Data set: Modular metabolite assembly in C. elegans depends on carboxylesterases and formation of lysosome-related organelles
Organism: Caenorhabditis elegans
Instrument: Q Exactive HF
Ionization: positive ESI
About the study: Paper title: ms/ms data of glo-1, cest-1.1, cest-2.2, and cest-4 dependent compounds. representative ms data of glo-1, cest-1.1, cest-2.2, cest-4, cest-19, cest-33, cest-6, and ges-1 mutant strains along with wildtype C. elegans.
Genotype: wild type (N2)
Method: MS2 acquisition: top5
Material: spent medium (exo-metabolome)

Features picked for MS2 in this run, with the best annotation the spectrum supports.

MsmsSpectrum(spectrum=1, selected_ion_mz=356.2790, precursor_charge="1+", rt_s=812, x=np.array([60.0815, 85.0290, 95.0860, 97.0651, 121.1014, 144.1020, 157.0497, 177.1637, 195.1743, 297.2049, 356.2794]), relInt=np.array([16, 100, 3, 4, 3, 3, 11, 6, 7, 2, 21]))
C20H38NO4+; most likely C20H37NO4 as [M+H]+. No structure assigned. Estimated probability 0.92.
Peak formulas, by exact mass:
  60.0815 = C3H10N+
  85.0290 = C4H5O2+
  157.0497 = C7H9O4+
  177.1637 = C13H21+
  195.1743 = C13H23O+
  356.2794 = precursor

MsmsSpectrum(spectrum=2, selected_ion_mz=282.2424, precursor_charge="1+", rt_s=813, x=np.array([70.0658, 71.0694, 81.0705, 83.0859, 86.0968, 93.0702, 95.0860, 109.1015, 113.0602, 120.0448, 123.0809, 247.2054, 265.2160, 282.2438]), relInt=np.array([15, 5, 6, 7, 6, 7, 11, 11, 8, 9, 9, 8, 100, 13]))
The ion is C17H32NO2+. Estimated probability 0.98.
Peak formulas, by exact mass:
  70.0658 = C4H8N+
  81.0705 = C6H9+
  83.0859 = C6H11+
  86.0968 = C5H12N+
  93.0702 = C7H9+
  95.0860 = C7H11+
  109.1015 = C8H13+
  113.0602 = C6H9O2+
  123.0809 = C8H11O+
  247.2054 = C17H27O+
  265.2160 = C17H29O2+
  282.2438 = precursor

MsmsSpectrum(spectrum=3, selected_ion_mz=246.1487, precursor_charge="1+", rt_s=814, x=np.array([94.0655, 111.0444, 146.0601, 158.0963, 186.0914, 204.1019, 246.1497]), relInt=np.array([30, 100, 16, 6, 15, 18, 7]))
C15H20NO2+; most likely C15H19NO2 as [M+H]+. No structure assigned. Estimated probability 0.82.
Peak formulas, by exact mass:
  94.0655 = C6H8N+
  111.0444 = C6H7O2+
  146.0601 = C9H8NO+
  158.0963 = C11H12N+
  186.0914 = C12H12NO+
  204.1019 = C12H14NO2+
  246.1497 = precursor

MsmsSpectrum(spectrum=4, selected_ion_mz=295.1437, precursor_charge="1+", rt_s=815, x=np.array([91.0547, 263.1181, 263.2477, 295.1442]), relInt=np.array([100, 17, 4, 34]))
C18H19N2O2+; most likely C18H18N2O2 as [M+H]+. No structure assigned. Estimated probability 0.84.
Peak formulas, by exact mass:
  91.0547 = C7H7+
  263.1181 = C17H15N2O+
  295.1442 = precursor

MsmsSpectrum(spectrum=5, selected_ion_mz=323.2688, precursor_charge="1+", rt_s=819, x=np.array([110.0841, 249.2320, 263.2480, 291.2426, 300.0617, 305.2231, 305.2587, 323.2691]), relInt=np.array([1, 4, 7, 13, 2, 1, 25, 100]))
The ion is C19H35N2O2+. Estimated probability 1.00.
Peak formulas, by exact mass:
  263.2480 = C17H31N2+
  305.2587 = C19H33N2O+
  323.2691 = precursor

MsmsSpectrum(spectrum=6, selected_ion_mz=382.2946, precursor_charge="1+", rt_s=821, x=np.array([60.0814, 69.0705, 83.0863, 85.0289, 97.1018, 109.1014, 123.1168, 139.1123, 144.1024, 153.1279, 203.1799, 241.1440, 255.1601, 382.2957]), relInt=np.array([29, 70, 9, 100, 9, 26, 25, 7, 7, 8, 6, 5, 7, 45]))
The ion is C22H40NO4+. Estimated probability 1.00.
Peak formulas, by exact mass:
  60.0814 = C3H10N+
  69.0705 = C5H9+
  83.0863 = C6H11+
  85.0289 = C4H5O2+
  97.1018 = C7H13+
  109.1014 = C8H13+
  123.1168 = C9H15+
  139.1123 = C9H15O+
  144.1024 = C7H14NO2+
  153.1279 = C10H17O+
  203.1799 = C15H23+
  241.1440 = C13H21O4+
  255.1601 = C14H23O4+
  382.2957 = precursor

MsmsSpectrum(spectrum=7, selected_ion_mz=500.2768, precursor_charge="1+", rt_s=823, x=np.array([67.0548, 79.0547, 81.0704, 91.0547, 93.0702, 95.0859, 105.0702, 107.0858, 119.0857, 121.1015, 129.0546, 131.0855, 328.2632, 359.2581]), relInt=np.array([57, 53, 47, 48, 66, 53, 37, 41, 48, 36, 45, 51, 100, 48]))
LPE 20:5, C25H42NO7P, [M+H]+; lysophosphatidylethanolamine by its class-specific fragments.
Peak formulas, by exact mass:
  67.0548 = C5H7+
  79.0547 = C6H7+
  81.0704 = C6H9+
  91.0547 = C7H7+
  93.0702 = C7H9+
  95.0859 = C7H11+
  105.0702 = C8H9+
  107.0858 = C8H11+
  119.0857 = C9H11+
  121.1015 = C9H13+
  129.0546 = C6H9O3+
  131.0855 = C10H11+
  359.2581 = C23H35O3+

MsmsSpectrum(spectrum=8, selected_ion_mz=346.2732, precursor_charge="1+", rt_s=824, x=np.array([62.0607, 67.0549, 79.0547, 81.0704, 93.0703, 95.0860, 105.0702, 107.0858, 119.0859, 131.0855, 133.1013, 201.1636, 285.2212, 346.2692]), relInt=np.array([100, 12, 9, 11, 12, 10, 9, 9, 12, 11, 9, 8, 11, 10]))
N-acylethanolamine; NAE 20:5; C22H35NO2; [M+H]+.
Peak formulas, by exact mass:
  62.0607 = C2H8NO+
  67.0549 = C5H7+
  79.0547 = C6H7+
  81.0704 = C6H9+
  93.0703 = C7H9+
  95.0860 = C7H11+
  105.0702 = C8H9+
  107.0858 = C8H11+
  119.0859 = C9H11+
  131.0855 = C10H11+
  133.1013 = C10H13+
  201.1636 = C15H21+
  285.2212 = C20H29O+

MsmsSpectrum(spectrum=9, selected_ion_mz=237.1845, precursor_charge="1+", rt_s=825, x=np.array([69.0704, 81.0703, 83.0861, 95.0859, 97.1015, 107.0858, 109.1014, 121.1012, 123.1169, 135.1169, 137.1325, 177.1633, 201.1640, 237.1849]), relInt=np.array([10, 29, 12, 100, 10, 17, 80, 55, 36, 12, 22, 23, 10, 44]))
C15H25O2+; most likely C15H24O2 as [M+H]+. No structure assigned. Estimated probability 0.87.
Peak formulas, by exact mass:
  69.0704 = C5H9+
  81.0703 = C6H9+
  83.0861 = C6H11+
  95.0859 = C7H11+
  97.1015 = C7H13+
  107.0858 = C8H11+
  109.1014 = C8H13+
  121.1012 = C9H13+
  123.1169 = C9H15+
  135.1169 = C10H15+
  137.1325 = C10H17+
  201.1640 = C15H21+
  237.1849 = precursor

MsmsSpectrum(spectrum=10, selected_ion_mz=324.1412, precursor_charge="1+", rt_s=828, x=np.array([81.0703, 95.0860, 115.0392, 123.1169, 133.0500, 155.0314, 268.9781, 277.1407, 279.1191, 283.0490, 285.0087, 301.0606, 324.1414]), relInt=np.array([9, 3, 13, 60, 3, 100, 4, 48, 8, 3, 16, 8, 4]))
C14H23NNaO6+; most likely C14H23NO6 as [M+Na]+. No structure assigned. Likely class: Fatty Acyls. Estimated probability 0.96.
Peak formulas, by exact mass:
  81.0703 = C6H9+
  115.0392 = C5H7O3+
  123.1169 = C9H15+
  155.0314 = C5H8NaO4+
  324.1414 = precursor

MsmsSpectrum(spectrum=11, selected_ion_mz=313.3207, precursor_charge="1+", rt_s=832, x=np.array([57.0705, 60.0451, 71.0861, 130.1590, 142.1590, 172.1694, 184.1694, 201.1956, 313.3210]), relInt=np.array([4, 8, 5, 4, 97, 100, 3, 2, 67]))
C19H41N2O+; most likely C19H40N2O as [M+H]+. No structure assigned. Likely class: Carboxylic acids and derivatives. Estimated probability 1.00.
Ranked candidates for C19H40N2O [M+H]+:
  CCCCCCCCNCCC(=O)NCCCCCCCC (in silico) 10%
  something else 90%
Peak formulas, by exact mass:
  57.0705 = C4H9+
  60.0451 = C2H6NO+
  71.0861 = C5H11+
  142.1590 = C9H20N+
  172.1694 = C10H22NO+
  313.3210 = precursor

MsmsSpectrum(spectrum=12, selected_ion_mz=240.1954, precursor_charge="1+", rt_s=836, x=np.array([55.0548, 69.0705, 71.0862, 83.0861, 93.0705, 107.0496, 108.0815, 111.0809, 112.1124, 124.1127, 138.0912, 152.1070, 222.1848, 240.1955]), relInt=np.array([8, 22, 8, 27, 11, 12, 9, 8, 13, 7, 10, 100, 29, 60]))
The ion is C14H26NO2+. Estimated probability 1.00.
Peak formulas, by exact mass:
  55.0548 = C4H7+
  69.0705 = C5H9+
  71.0862 = C5H11+
  83.0861 = C6H11+
  93.0705 = C7H9+
  107.0496 = C7H7O+
  108.0815 = C7H10N+
  111.0809 = C7H11O+
  112.1124 = C7H14N+
  124.1127 = C8H14N+
  138.0912 = C8H12NO+
  152.1070 = C9H14NO+
  240.1955 = precursor

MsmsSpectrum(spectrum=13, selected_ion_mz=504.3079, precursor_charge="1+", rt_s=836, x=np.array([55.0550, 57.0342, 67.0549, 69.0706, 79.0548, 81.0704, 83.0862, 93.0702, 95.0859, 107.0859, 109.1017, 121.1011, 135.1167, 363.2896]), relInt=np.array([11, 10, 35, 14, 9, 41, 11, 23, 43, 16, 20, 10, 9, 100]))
LPE 20:3, C25H46NO7P, [M+H]+; lysophosphatidylethanolamine by its class-specific fragments.
Peak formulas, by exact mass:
  55.0550 = C4H7+
  57.0342 = C3H5O+
  67.0549 = C5H7+
  69.0706 = C5H9+
  79.0548 = C6H7+
  81.0704 = C6H9+
  83.0862 = C6H11+
  93.0702 = C7H9+
  95.0859 = C7H11+
  107.0859 = C8H11+
  109.1017 = C8H13+
  121.1011 = C9H13+
  135.1167 = C10H15+
  363.2896 = C23H39O3+

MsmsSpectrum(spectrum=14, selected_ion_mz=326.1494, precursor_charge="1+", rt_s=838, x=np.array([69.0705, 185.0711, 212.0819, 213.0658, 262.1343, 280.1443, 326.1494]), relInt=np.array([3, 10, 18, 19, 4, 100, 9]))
C18H20N3O3+; most likely C18H19N3O3 as [M+H]+. No structure assigned. Estimated probability 1.00.
Ranked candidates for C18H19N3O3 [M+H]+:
  CCC(C)C(NC(=O)c1cc2c(cn1)[nH]c1ccccc12)C(=O)O 5%
  CC(C)CC(NC(=O)c1nccc2c1[nH]c1ccccc12)C(=O)O (in silico) 4%
  CC(C)CC(NC(=O)c1cc2c(cn1)[nH]c1ccccc12)C(=O)O 3%
  something else 88%
Peak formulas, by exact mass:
  185.0711 = C11H9N2O+
  212.0819 = C12H10N3O+
  213.0658 = C12H9N2O2+
  280.1443 = C17H18N3O+
  326.1494 = precursor

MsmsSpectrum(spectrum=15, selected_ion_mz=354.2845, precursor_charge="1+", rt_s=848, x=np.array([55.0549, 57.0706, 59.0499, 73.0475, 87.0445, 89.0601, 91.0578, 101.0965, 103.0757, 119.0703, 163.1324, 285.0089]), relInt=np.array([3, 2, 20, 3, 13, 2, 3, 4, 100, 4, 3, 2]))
C17H40NO6+; most likely C17H36O6 as [M+NH4]+. No structure assigned. Estimated probability 0.95.
Ranked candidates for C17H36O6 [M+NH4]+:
  CCCCOCCOCCOCOCCOCCOCCCC 42%
  something else 58%
Peak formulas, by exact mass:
  59.0499 = C3H7O+
  87.0445 = C4H7O2+
  103.0757 = C5H11O2+
  119.0703 = C5H11O3+

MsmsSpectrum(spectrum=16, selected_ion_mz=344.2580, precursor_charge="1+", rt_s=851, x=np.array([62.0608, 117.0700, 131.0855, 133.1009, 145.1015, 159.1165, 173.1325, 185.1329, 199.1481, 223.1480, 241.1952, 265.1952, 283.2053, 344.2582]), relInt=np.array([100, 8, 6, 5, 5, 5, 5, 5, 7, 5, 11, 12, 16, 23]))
Lipid: NAE 20:6 (C22H33NO2, [M+H]+). Double-bond position and branching are not determined.
Peak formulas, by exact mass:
  62.0608 = C2H8NO+
  117.0700 = C9H9+
  131.0855 = C10H11+
  133.1009 = C10H13+
  145.1015 = C11H13+
  159.1165 = C12H15+
  173.1325 = C13H17+
  185.1329 = C14H17+
  199.1481 = C15H19+
  241.1952 = C18H25+
  265.1952 = C20H25+
  344.2582 = precursor

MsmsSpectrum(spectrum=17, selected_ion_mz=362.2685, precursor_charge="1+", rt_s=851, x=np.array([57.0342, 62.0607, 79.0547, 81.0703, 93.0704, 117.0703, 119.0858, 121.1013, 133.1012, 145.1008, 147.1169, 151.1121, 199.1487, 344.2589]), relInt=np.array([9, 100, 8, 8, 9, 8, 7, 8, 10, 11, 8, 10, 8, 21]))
The ion is C22H36NO3+. Estimated probability 1.00.
Peak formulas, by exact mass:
  57.0342 = C3H5O+
  62.0607 = C2H8NO+
  79.0547 = C6H7+
  81.0703 = C6H9+
  93.0704 = C7H9+
  117.0703 = C9H9+
  119.0858 = C9H11+
  121.1013 = C9H13+
  133.1012 = C10H13+
  145.1008 = C11H13+
  147.1169 = C11H15+
  151.1121 = C10H15O+
  199.1487 = C15H19+
  344.2589 = C22H34NO2+

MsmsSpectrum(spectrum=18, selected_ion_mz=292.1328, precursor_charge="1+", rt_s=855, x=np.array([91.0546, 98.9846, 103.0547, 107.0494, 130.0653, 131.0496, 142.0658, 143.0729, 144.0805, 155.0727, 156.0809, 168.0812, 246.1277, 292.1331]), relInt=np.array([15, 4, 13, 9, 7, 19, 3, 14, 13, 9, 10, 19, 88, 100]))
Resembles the [M+H]+ spectrum of 3-phenyl-2-pyrrolylpropanoic acid (O=C(O)C(Cc1ccccc1)n1cccc1, m/z 216.1019); the precursor differs by +C6H4. Likely C19H17NO2, observed as [M+H]+. The formula is firmer than the structure.
Peak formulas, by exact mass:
  91.0546 = C7H7+
  103.0547 = C8H7+
  107.0494 = C7H7O+
  131.0496 = C9H7O+
  144.0805 = C10H10N+
  155.0727 = C11H9N+•
  156.0809 = C11H10N+
  168.0812 = C12H10N+
  246.1277 = C18H16N+
  292.1331 = precursor

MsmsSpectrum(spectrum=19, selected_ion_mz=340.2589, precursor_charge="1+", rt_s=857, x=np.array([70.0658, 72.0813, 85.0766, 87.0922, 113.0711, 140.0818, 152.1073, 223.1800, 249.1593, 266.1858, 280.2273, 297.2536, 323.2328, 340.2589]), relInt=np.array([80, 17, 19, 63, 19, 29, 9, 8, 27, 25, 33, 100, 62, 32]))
Tentative composition C18H34N3O3+. Estimated probability 0.84.
Peak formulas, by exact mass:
  70.0658 = C4H8N+
  72.0813 = C4H10N+
  85.0766 = C4H9N2+
  87.0922 = C4H11N2+
  113.0711 = C5H9N2O+
  140.0818 = C6H10N3O+
  152.1073 = C9H14NO+
  280.2273 = C17H30NO2+
  297.2536 = C17H33N2O2+
  323.2328 = C18H31N2O3+
  340.2589 = precursor

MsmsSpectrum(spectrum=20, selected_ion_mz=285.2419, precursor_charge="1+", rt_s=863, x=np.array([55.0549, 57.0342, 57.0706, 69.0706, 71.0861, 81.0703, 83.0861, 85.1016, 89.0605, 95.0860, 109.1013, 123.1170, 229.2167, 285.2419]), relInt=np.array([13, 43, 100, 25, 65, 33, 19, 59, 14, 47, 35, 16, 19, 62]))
The ion is C17H33O3+. Estimated probability 1.00.
Peak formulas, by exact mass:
  55.0549 = C4H7+
  57.0342 = C3H5O+
  57.0706 = C4H9+
  69.0706 = C5H9+
  71.0861 = C5H11+
  81.0703 = C6H9+
  83.0861 = C6H11+
  85.1016 = C6H13+
  95.0860 = C7H11+
  109.1013 = C8H13+
  123.1170 = C9H15+
  229.2167 = C14H29O2+
  285.2419 = precursor
